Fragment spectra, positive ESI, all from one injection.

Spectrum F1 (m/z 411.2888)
{"mass_to_charge": [269.1897, 85.0647, 113.0595, 411.2884, 393.2781, 297.2209, 270.1930, 251.1792, 67.0543, 159.1166, 299.2364, 199.1479, 145.1010, 281.2257, 353.2463, 211.1478, 57.0701, 375.2668], "I": [100.0, 58.2, 37.0, 28.0, 14.6, 12.4, 12.0, 11.7, 11.7, 10.1, 8.9, 7.7, 7.1, 5.9, 5.3, 5.0, 4.7, 4.2], "annotation": ["C19H25O+", "C5H9O+", "C6H9O2+", "C27H39O3+ (precursor)", "C27H37O2+ (H2O lost)", "C21H29O+", "", "C19H23+", "C5H7+", "C12H15+", "C21H31O+", "C15H19+", "C11H13+", "C21H29+", "C24H33O2+ (C3H6O lost)", "C16H19+", "C4H9+", "C27H35O+ (2 H2O lost)"]}
What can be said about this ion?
Ion formula C27H39O3+; adduct and structure open. Class: Steroids and steroid derivatives. (p = 1.00). RT 6.1 min.

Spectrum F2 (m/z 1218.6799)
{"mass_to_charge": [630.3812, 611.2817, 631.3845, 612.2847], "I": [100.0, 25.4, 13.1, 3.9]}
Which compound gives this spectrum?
No annotation. RT 6.2 min.

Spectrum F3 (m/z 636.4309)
{"mass_to_charge": [100.1119, 368.2535, 194.1173, 636.4313, 396.2484, 212.1278, 283.1647, 608.4371, 481.3376, 255.1699, 70.0651, 186.1122, 184.1330, 509.3327, 166.1223, 523.3480, 495.3533, 185.1279], "I": [100.0, 74.5, 73.5, 57.5, 41.7, 36.4, 34.4, 31.7, 31.4, 28.8, 22.2, 20.3, 14.0, 13.6, 12.8, 12.2, 11.5, 9.9], "annotation": ["C6H14N+", "C19H34N3O4+", "C11H16NO2+", "C33H58N5O7+ (precursor)", "C20H34N3O5+", "C11H18NO3+", "C14H23N2O4+", "C32H58N5O6+ (CO lost)", "C25H45N4O5+", "C13H23N2O3+", "C4H8N+", "C9H16NO3+", "C10H18NO2+", "C26H45N4O6+", "C10H16NO+", "C27H47N4O6+", "C26H47N4O5+", "C9H17N2O2+"]}
Annotation?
Likely formula C33H57N5O7 ([M+H]+, ion C33H58N5O7+). Class: Peptidomimetics. (p = 1.00). RT 6.1 min.

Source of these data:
MS platform: Q Exactive
Study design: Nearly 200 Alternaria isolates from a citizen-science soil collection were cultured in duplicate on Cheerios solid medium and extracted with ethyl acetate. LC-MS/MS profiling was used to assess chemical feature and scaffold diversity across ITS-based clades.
Run type: pooled QC
Method: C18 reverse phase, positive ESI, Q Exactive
Project: Chemical and Genetic Fungal Diversity
Tags: LCMS, ALTERNARIA
